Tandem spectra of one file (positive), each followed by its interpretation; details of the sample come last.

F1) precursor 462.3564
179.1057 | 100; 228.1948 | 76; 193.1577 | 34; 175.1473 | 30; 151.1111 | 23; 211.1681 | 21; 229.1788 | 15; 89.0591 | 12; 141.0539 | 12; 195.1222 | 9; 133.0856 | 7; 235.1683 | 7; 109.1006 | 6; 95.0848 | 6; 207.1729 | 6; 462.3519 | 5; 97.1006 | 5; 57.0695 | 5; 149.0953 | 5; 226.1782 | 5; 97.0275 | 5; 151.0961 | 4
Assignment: Ion formula C28H48NO4+; adduct and structure open. (p = 0.91). Elutes at 626 s.
Peak formulas, by exact mass: 57.0695: C4H9+; 95.0848: C7H11+; 97.0275: C5H5O2+; 97.1006: C7H13+; 109.1006: C8H13+; 141.0539: C7H9O3+; 149.0953: C10H13O+; 151.0961: C6H15O4+; 151.1111: C10H15O+; 175.1473: C13H19+; 179.1057: C11H15O2+; 193.1577: C13H21O+; 207.1729: C14H23O+; 211.1681: C13H23O2+; 226.1782: C13H24NO2+; 228.1948: C13H26NO2+; 229.1788: C13H25O3+; 235.1683: C15H23O2+; 462.3519: precursor

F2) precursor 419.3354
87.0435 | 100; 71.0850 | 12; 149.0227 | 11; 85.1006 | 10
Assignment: Likely formula C23H46O6 ([M+H]+, ion C23H47O6+). (p = 0.87). Elutes at 646 s.
Chance of each structure for C23H46O6 [M+H]+: 2-[2-[2-(2-tridecoxyethoxy)ethoxy]ethoxy]ethyl acetate, CCCCCCCCCCCCCOCCOCCOCCOCCOC(C)=O, p=0.26; CCCCOCCOCCOCCOCCCC(=O)OCCC(C)CC(C)(C)C, p=0.03; not listed, p=0.71
Peak formulas, by exact mass: 71.0850: C5H11+; 85.1006: C6H13+; 87.0435: C4H7O2+

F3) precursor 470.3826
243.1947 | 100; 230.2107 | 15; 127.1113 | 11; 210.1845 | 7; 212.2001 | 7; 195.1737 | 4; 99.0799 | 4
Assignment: Tentative composition C27H52NO5+. (p = 0.72). Elutes at 651 s.
Peak formulas, by exact mass: 99.0799: C6H11O+; 127.1113: C8H15O+; 195.1737: C13H23O+; 210.1845: C13H24NO+; 212.2001: C13H26NO+; 230.2107: C13H28NO2+; 243.1947: C14H27O3+

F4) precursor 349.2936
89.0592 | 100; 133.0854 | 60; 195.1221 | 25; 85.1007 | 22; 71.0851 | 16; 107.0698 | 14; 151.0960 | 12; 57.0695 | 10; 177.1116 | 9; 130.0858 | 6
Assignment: Likely formula C19H40O5 ([M+H]+, ion C19H41O5+). (p = 0.98). Elutes at 657 s.
Chance of each structure for C19H40O5 [M+H]+: 2-[2-[2-(2-undecoxyethoxy)ethoxy]ethoxy]ethanol, CCCCCCCCCCCOCCOCCOCCOCCO, p=0.30; 2-[2-[2-[2-(3-methyldecoxy)ethoxy]ethoxy]ethoxy]ethanol, CCCCCCCC(C)CCOCCOCCOCCOCCO, p=0.06; 2-[2-[2-[2-(2-methyldecoxy)ethoxy]ethoxy]ethoxy]ethanol, CCCCCCCCC(C)COCCOCCOCCOCCO, p=0.05; 2-[2-[2-[2-(9-methyldecoxy)ethoxy]ethoxy]ethoxy]ethanol, CC(C)CCCCCCCCOCCOCCOCCOCCO, p=0.04; 2-[2-[2-[2-(4-methyldecoxy)ethoxy]ethoxy]ethoxy]ethanol, CCCCCCC(C)CCCOCCOCCOCCOCCO, p=0.03; not listed, p=0.52
Peak formulas, by exact mass: 57.0695: C4H9+; 71.0851: C5H11+; 85.1007: C6H13+; 107.0698: C4H11O3+; 151.0960: C6H15O4+; 195.1221: C8H19O5+

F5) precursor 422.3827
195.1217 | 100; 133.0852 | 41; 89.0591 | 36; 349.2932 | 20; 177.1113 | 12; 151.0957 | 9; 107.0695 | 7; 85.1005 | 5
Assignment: Likely formula C23H48O5 ([M+NH4]+, ion C23H52NO5+). (p = 0.92). Elutes at 663 s.
Chance of each structure for C23H48O5 [M+NH4]+: 2-[2-[2-(2-pentadecoxyethoxy)ethoxy]ethoxy]ethanol, CCCCCCCCCCCCCCCOCCOCCOCCOCCO, p=0.52; not listed, p=0.48
Peak formulas, by exact mass: 85.1005: C6H13+; 107.0695: C4H11O3+; 151.0957: C6H15O4+; 195.1217: C8H19O5+; 349.2932: C19H41O5+ (C4H11N lost)

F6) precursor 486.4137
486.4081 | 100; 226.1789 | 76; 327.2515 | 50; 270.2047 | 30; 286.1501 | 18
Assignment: Ion formula C28H56NO5+; adduct and structure open. (p = 0.93). Elutes at 665 s.
Peak formulas, by exact mass: 226.1789: C13H24NO2+; 270.2047: C15H28NO3+; 327.2515: C19H35O4+; 486.4081: precursor

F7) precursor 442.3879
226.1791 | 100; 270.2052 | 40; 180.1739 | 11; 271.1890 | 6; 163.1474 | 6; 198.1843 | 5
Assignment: Ion formula C26H52NO4+; adduct and structure open. (p = 0.94). Elutes at 672 s.
Peak formulas, by exact mass: 163.1474: C12H19+; 180.1739: C12H22N+; 198.1843: C12H24NO+; 226.1791: C13H24NO2+; 270.2052: C15H28NO3+; 271.1890: C15H27O4+

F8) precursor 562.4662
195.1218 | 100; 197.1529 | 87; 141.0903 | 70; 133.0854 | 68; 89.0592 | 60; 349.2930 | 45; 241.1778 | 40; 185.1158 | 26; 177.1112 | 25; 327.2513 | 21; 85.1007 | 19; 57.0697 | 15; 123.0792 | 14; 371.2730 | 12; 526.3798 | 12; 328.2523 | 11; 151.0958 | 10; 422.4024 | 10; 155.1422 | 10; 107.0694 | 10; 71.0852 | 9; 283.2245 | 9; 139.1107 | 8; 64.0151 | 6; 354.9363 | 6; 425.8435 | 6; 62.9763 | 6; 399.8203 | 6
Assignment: Likely formula C31H60O7 ([M+NH4]+, ion C31H64NO7+). (p = 0.96). Elutes at 679 s.
Peak formulas, by exact mass: 57.0697: C4H9+; 71.0852: C5H11+; 85.1007: C6H13+; 107.0694: C4H11O3+; 123.0792: C8H11O+; 139.1107: C9H15O+; 141.0903: C8H13O2+; 151.0958: C6H15O4+; 155.1422: C10H19O+; 185.1158: C10H17O3+; 195.1218: C8H19O5+; 197.1529: C12H21O2+; 241.1778: C14H25O3+; 283.2245: C17H31O3+; 349.2930: C19H41O5+

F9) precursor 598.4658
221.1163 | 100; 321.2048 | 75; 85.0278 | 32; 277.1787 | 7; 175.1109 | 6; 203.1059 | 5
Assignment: Tentative composition C34H64NO7+. (p = 0.75). Elutes at 689 s.
Peak formulas, by exact mass: 85.0278: C4H5O2+; 175.1109: C12H15O+; 203.1059: C13H15O2+; 221.1163: C13H17O3+; 277.1787: C17H25O3+; 321.2048: C19H29O4+

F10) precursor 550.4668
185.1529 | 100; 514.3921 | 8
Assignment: Likely formula C30H60O7 ([M+NH4]+, ion C30H64NO7+). (p = 0.91). Elutes at 716 s.
Chance of each structure for C30H60O7 [M+NH4]+: CCCCCCCCCCOCCOCCOCCOCCOCCOC(=O)CCCCCCCCC, p=0.13; CCCCCCCCCCCOCCOCCOCCOCCOCCOC(=O)CCCCCCCC (in silico), p=0.09; not listed, p=0.78
Peak formulas, by exact mass: 185.1529: C11H21O2+

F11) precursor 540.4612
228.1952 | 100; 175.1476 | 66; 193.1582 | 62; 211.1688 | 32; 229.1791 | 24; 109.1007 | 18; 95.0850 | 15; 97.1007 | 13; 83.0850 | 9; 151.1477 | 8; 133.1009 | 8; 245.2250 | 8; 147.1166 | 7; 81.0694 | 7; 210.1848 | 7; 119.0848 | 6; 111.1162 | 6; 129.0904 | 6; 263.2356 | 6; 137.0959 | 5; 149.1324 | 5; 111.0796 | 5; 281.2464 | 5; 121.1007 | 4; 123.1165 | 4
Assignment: Tentative composition C32H62NO5+. (p = 0.76). Elutes at 737 s.
Peak formulas, by exact mass: 81.0694: C6H9+; 83.0850: C6H11+; 95.0850: C7H11+; 97.1007: C7H13+; 109.1007: C8H13+; 111.0796: C7H11O+; 111.1162: C8H15+; 119.0848: C9H11+; 121.1007: C9H13+; 123.1165: C9H15+; 129.0904: C7H13O2+; 133.1009: C10H13+; 137.0959: C9H13O+; 147.1166: C11H15+; 149.1324: C11H17+; 151.1477: C11H19+; 175.1476: C13H19+; 193.1582: C13H21O+; 210.1848: C13H24NO+; 211.1688: C13H23O2+; 228.1952: C13H26NO2+; 229.1791: C13H25O3+; 245.2250: C18H29+; 263.2356: C18H31O+; 281.2464: C18H33O2+

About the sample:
Source given for the study: environmental samples
Mass spectrometer: Q Exactive
Sample metadata: material: deep seawater dissolved organic matter; setting: GOSHIP cruise, Pacific, deep water (>500 m)
Study: Refractory Dissolved Organic Matter Project - Lab
